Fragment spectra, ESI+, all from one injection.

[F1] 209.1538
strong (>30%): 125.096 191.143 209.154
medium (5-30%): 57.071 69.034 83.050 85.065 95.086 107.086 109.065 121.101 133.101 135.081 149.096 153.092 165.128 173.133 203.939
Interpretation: Ion formula C13H21O2+; adduct and structure open. Retention 195 s.
Fragment ions: 209.154 = C13H21O2+ precursor; 191.143 = C13H19O+ loss of H2O; 173.133 = C13H17+ loss of 2 H2O; 165.128 = C11H17O+ loss of C2H4O; 153.092 = C9H13O2+ loss of C4H8; 149.096 = C10H13O+ loss of C3H8O; 135.081 = C9H11O+ loss of C4H10O; 133.101 = C10H13+ loss of C3H8O2; 125.096 = C8H13O+ loss of C5H8O; 121.101 = C9H13+ loss of C4H8O2; 109.065 = C7H9O+; 107.086 = C8H11+; 95.086 = C7H11+; 85.065 = C5H9O+; 83.050 = C5H7O+; 69.034 = C4H5O+; 57.071 = C4H9+
Candidates for C13H20O2 [M+H]+, with the chance of each: CC(=O)C=CC12OC1(C)CCCC2(C)C 0.19; Theaspirone, CC1=CC(=O)CC(C)(C)C12CCC(C)O2 0.03; other 0.78

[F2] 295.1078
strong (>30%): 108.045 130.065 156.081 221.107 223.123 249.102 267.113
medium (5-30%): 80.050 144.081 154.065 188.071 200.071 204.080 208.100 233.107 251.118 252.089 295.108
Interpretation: Likely formula C17H14N2O3 ([M+H]+, ion C17H15N2O3+). Retention 189 s.
Fragment ions: 295.108 = C17H15N2O3+ precursor; 267.113 = C16H15N2O2+ loss of CO; 251.118 = C16H15N2O+ loss of CO2; 249.102 = C16H13N2O+ loss of CH2O2; 233.107 = C16H13N2+ loss of CH2O3; 223.123 = C15H15N2+ loss of C2O3; 221.107 = C15H13N2+ loss of C2H2O3; 208.100 = C14H12N2+•; 204.080 = C15H10N+ loss of C2H5NO3; 200.071 = C12H10NO2+ loss of C5H5NO; 188.071 = C11H10NO2+; 156.081 = C11H10N+; 154.065 = C11H8N+; 144.081 = C10H10N+; 130.065 = C9H8N+; 108.045 = C6H6NO+; 80.050 = C5H6N+
Candidates for C17H14N2O3 [M+H]+, with the chance of each: O=Cc1ccc2n1C(Cc1c[nH]c3ccccc13)C(=O)OC2 0.10; O=Cc1ccc2n1C(C(=O)O)Cc1c([nH]c3ccccc13)C2 (in silico) 0.04; other 0.86

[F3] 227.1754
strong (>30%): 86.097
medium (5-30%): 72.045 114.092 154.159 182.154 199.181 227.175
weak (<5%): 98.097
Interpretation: Ion formula C12H23N2O2+; adduct and structure open. Likely class: Carboxylic acids and derivatives. Retention 181 s.
Fragment ions: 227.175 = C12H23N2O2+ precursor; 199.181 = C11H23N2O+ loss of CO; 182.154 = C11H20NO+ loss of CH3NO; 154.159 = C10H20N+ loss of C2H3NO2; 114.092 = C6H12NO+; 86.097 = C5H12N+; 72.045 = C3H6NO+

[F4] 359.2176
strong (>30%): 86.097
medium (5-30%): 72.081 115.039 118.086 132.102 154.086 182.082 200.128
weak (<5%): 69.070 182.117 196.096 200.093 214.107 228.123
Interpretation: Likely formula C17H30N2O6 ([M+H]+, ion C17H31N2O6+). Likely class: Carboxylic acids and derivatives. Retention 179 s.
Fragment ions: 200.128 = C10H18NO3+; 182.082 = C9H12NO3+; 154.086 = C8H12NO2+; 132.102 = C6H14NO2+; 118.086 = C5H12NO2+; 115.039 = C5H7O3+; 86.097 = C5H12N+; 72.081 = C4H10N+
Candidates for C17H30N2O6 [M+H]+, with the chance of each: CCC(C)C(NC(=O)C(NC(=O)CCCC(=O)O)C(C)CC)C(=O)O (in silico) 0.12; other 0.88

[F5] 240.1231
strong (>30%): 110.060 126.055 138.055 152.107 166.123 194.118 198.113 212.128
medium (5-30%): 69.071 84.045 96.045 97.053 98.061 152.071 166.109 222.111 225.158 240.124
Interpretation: Likely formula C12H17NO4 ([M+H]+, ion C12H18NO4+). Likely class: Carboxylic acids and derivatives. Retention 193 s.
Fragment ions: 240.124 = C12H18NO4+ precursor; 212.128 = C11H18NO3+ loss of CO; 198.113 = C10H16NO3+ loss of C2H2O; 194.118 = C11H16NO2+ loss of CH2O2; 166.123 = C10H16NO+ loss of C2H2O3; 152.107 = C9H14NO+ loss of C3H4O3; 152.071 = C8H10NO2+ loss of C4H8O2; 138.055 = C7H8NO2+; 126.055 = C6H8NO2+; 110.060 = C6H8NO+; 98.061 = C5H8NO+; 96.045 = C5H6NO+; 84.045 = C4H6NO+; 69.071 = C5H9+

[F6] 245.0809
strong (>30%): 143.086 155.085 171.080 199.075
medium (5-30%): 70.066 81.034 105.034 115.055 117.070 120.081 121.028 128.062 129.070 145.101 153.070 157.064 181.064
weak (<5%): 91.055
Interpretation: Ion C14H13O4+; neutral C14H12O4, RDBE 9; structure open. Retention 180 s.
Fragment ions: 199.075 = C13H11O2+ loss of CH2O2; 181.064 = C13H9O+ loss of CH2O2 + H2O; 171.080 = C12H11O+ loss of C2H2O3; 157.064 = C11H9O+ loss of C3H4O3; 155.085 = C12H11+ loss of C2H2O4; 153.070 = C12H9+ loss of C2H4O4; 145.101 = C11H13+ loss of C3O4; 143.086 = C11H11+; 129.070 = C10H9+; 128.062 = C10H8+•; 121.028 = C7H5O2+; 117.070 = C9H9+; 115.055 = C9H7+; 105.034 = C7H5O+; 91.055 = C7H7+; 81.034 = C5H5O+

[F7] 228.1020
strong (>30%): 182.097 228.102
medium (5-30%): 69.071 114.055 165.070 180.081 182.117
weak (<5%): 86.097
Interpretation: Ion formula C14H14NO2+; adduct and structure open. Retention 198 s.
Fragment ions: 228.102 = C14H14NO2+ precursor; 182.097 = C13H12N+ loss of CH2O2; 180.081 = C13H10N+ loss of CH4O2; 165.070 = C13H9+ loss of CH5NO2; 114.055 = C5H8NO2+; 69.071 = C5H9+

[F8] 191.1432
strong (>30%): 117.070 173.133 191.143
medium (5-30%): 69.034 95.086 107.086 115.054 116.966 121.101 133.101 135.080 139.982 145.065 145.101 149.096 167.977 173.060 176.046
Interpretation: Ion formula C13H19O+; adduct and structure open. Retention 197 s.
Fragment ions: 191.143 = C13H19O+ precursor; 173.133 = C13H17+ loss of H2O; 149.096 = C10H13O+ loss of C3H6; 145.101 = C11H13+ loss of C2H6O; 135.080 = C9H11O+ loss of C4H8; 133.101 = C10H13+ loss of C3H6O; 121.101 = C9H13+ loss of C4H6O; 117.070 = C9H9+ loss of C4H10O; 107.086 = C8H11+ loss of C5H8O; 95.086 = C7H11+ loss of C6H8O; 69.034 = C4H5O+
Candidates for C13H18O [M+H]+, with the chance of each: Damascenone, CC=CC(=O)C1=C(C)C=CCC1(C)C 0.14; 4-[(E)-but-2-enylidene]-3,5,5-trimethylcyclohex-2-en-1-one, CC=CC=C1C(C)=CC(=O)CC1(C)C 0.14; 4,8,8a-trimethyl-1,4a,5,6-tetrahydronaphthalen-2-one, CC1=CC(=O)CC2(C)C(C)=CCCC12 0.04; other 0.68

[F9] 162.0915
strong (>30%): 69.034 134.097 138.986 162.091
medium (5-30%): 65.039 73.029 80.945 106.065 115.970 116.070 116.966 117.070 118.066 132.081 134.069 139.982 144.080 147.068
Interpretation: Ion formula C10H12NO+; adduct and structure open. Retention 197 s.
Fragment ions: 162.091 = C10H12NO+ precursor; 144.080 = C10H10N+ loss of H2O; 134.097 = C9H12N+ loss of CO; 132.081 = C9H10N+ loss of CH2O; 118.066 = C8H8N+ loss of C2H4O; 117.070 = C9H9+ loss of CH3NO; 106.065 = C7H8N+ loss of C3H4O; 69.034 = C4H5O+ loss of C6H7N; 65.039 = C5H5+ loss of C5H7NO
Candidates for C10H11NO [M+H]+, with the chance of each: 2-methyl-N-phenylprop-2-enamide, C=C(C)C(=O)Nc1ccccc1 0.10; other 0.90

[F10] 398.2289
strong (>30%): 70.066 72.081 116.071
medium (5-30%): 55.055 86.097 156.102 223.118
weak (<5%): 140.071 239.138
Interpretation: Likely formula C19H31N3O6 ([M+H]+, ion C19H32N3O6+). Likely class: Carboxylic acids and derivatives. Retention 197 s.
Fragment ions: 223.118 = C9H19O6+; 156.102 = C8H14NO2+; 116.071 = C5H10NO2+; 86.097 = C5H12N+; 72.081 = C4H10N+; 70.066 = C4H8N+; 55.055 = C4H7+

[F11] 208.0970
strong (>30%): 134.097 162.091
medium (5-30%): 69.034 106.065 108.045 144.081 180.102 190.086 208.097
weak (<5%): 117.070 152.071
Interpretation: Ion formula C11H14NO3+; adduct and structure open. Retention 197 s.
Fragment ions: 208.097 = C11H14NO3+ precursor; 190.086 = C11H12NO2+ loss of H2O; 180.102 = C10H14NO2+ loss of CO; 162.091 = C10H12NO+ loss of CH2O2; 152.071 = C8H10NO2+ loss of C3H4O; 144.081 = C10H10N+ loss of CH2O2 + H2O; 134.097 = C9H12N+ loss of C2H2O3; 108.045 = C6H6NO+; 106.065 = C7H8N+; 69.034 = C4H5O+

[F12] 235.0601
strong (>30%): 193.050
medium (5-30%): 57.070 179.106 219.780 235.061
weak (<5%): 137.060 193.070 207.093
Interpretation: Likely formula C12H10O5 ([M+H]+, ion C12H11O5+). Retention 182 s.
Fragment ions: 235.061 = C12H11O5+ precursor; 193.050 = C10H9O4+ loss of C2H2O

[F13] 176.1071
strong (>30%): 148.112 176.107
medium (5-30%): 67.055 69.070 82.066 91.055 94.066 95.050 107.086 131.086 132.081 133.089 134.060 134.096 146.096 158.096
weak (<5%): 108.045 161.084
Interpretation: Ion formula C11H14NO+; adduct and structure open. Retention 187 s.
Fragment ions: 176.107 = C11H14NO+ precursor; 158.096 = C11H12N+ loss of H2O; 148.112 = C10H14N+ loss of CO; 146.096 = C10H12N+ loss of CH2O; 134.096 = C9H12N+ loss of C2H2O; 134.060 = C8H8NO+ loss of C3H6; 132.081 = C9H10N+ loss of C2H4O; 131.086 = C10H11+ loss of CH3NO; 108.045 = C6H6NO+ loss of C5H8; 107.086 = C8H11+ loss of C3H3NO; 95.050 = C6H7O+ loss of C5H7N; 94.066 = C6H8N+ loss of C5H6O; 91.055 = C7H7+ loss of C4H7NO; 82.066 = C5H8N+ loss of C6H6O; 69.070 = C5H9+; 67.055 = C5H7+

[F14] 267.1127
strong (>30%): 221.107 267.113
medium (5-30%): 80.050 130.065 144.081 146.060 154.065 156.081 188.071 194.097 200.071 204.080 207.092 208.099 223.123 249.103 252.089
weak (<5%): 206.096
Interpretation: Ion formula C16H15N2O2+; adduct and structure open. Retention 189 s.
Fragment ions: 267.113 = C16H15N2O2+ precursor; 249.103 = C16H13N2O+ loss of H2O; 223.123 = C15H15N2+ loss of CO2; 221.107 = C15H13N2+ loss of CH2O2; 208.099 = C14H12N2+•; 207.092 = C14H11N2+ loss of C2H4O2; 206.096 = C15H12N+ loss of CH3NO2; 200.071 = C12H10NO2+ loss of C4H5N; 194.097 = C14H12N+ loss of C2H3NO2; 188.071 = C11H10NO2+ loss of C5H5N; 156.081 = C11H10N+; 154.065 = C11H8N+; 146.060 = C9H8NO+; 144.081 = C10H10N+; 130.065 = C9H8N+; 80.050 = C5H6N+

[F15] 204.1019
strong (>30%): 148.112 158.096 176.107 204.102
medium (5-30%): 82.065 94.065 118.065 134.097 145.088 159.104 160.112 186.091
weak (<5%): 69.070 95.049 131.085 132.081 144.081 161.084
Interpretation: Ion formula C12H14NO2+; adduct and structure open. Retention 186 s.
Fragment ions: 204.102 = C12H14NO2+ precursor; 186.091 = C12H12NO+ loss of H2O; 176.107 = C11H14NO+ loss of CO; 160.112 = C11H14N+ loss of CO2; 159.104 = C11H13N+•; 158.096 = C11H12N+ loss of CH2O2; 148.112 = C10H14N+ loss of C2O2; 145.088 = C10H11N+•; 144.081 = C10H10N+ loss of C2H4O2; 134.097 = C9H12N+ loss of C3H2O2; 132.081 = C9H10N+ loss of C3H4O2; 131.085 = C10H11+ loss of C2H3NO2; 118.065 = C8H8N+ loss of C4H6O2; 95.049 = C6H7O+; 94.065 = C6H8N+; 82.065 = C5H8N+; 69.070 = C5H9+

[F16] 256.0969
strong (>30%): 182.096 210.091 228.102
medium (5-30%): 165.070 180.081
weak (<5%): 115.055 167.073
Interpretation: Likely formula C15H13NO3 ([M+H]+, ion C15H14NO3+). Retention 198 s.
Fragment ions: 228.102 = C14H14NO2+ loss of CO; 210.091 = C14H12NO+ loss of CH2O2; 182.096 = C13H12N+ loss of C2H2O3; 180.081 = C13H10N+ loss of C2H4O3; 165.070 = C13H9+ loss of C2H5NO3
Candidates for C15H13NO3 [M+H]+, with the chance of each: O=Cc1ccc2n1C(Cc1ccccc1)C(=O)OC2 0.31; other 0.69

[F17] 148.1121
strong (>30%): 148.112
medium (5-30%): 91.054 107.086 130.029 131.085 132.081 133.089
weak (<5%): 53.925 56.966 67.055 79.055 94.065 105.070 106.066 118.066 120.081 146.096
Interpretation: Ion formula C10H14N+; adduct and structure open. Retention 186 s.
Fragment ions: 148.112 = C10H14N+ precursor; 132.081 = C9H10N+ loss of CH4; 131.085 = C10H11+ loss of NH3; 120.081 = C8H10N+ loss of C2H4; 118.066 = C8H8N+ loss of C2H6; 107.086 = C8H11+ loss of C2H3N; 106.066 = C7H8N+ loss of C3H6; 105.070 = C8H9+ loss of C2H5N; 94.065 = C6H8N+ loss of C4H6; 91.054 = C7H7+ loss of C3H7N; 79.055 = C6H7+ loss of C4H7N; 67.055 = C5H7+ loss of C5H7N

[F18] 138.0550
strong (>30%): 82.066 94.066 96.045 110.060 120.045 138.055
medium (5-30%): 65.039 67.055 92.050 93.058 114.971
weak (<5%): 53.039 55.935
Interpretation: Ion formula C7H8NO2+; adduct and structure open. Retention 186 s.
Fragment ions: 138.055 = C7H8NO2+ precursor; 120.045 = C7H6NO+ loss of H2O; 110.060 = C6H8NO+ loss of CO; 96.045 = C5H6NO+ loss of C2H2O; 94.066 = C6H8N+ loss of CO2; 92.050 = C6H6N+ loss of CH2O2; 82.066 = C5H8N+ loss of C2O2; 67.055 = C5H7+ loss of C2HNO2; 65.039 = C5H5+ loss of C2H3NO2; 53.039 = C4H5+ loss of C3H3NO2

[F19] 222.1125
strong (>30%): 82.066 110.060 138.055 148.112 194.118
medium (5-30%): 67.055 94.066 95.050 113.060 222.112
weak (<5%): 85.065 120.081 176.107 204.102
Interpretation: Likely formula C12H15NO3 ([M+H]+, ion C12H16NO3+). Retention 190 s.
Fragment ions: 194.118 = C11H16NO2+ loss of CO; 176.107 = C11H14NO+ loss of CH2O2; 148.112 = C10H14N+ loss of C2H2O3; 138.055 = C7H8NO2+ loss of C5H8O; 113.060 = C6H9O2+; 110.060 = C6H8NO+; 95.050 = C6H7O+; 94.066 = C6H8N+; 82.066 = C5H8N+; 67.055 = C5H7+
Candidates for C12H15NO3 [M+H]+, with the chance of each: CCC(C)C1C(=O)OCc2ccc(C=O)n21 0.31; Cc1ccc(C=O)n1C1C(=O)OC(C)C1C (in silico) 0.03; other 0.66

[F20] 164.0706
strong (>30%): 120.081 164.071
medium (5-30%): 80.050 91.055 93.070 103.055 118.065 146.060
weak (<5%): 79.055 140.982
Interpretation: Ion formula C9H10NO2+; adduct and structure open. Retention 187 s.
Fragment ions: 164.071 = C9H10NO2+ precursor; 146.060 = C9H8NO+ loss of H2O; 120.081 = C8H10N+ loss of CO2; 118.065 = C8H8N+ loss of CH2O2; 103.055 = C8H7+ loss of CH3NO2; 93.070 = C7H9+ loss of C2HNO2; 91.055 = C7H7+ loss of C2H3NO2; 80.050 = C5H6N+ loss of C4H4O2; 79.055 = C6H7+ loss of C3H3NO2

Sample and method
Organisms in the study include: Botrytis cinerea, Bacillus subtilis
Acquired on: Q Exactive HF
Study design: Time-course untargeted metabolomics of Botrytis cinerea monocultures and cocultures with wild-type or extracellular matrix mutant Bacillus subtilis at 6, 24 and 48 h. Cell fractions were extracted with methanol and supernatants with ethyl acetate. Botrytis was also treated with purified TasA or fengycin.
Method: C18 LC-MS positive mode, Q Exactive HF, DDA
Dataset: Botrytis-Bacillus - Interaction
Tags: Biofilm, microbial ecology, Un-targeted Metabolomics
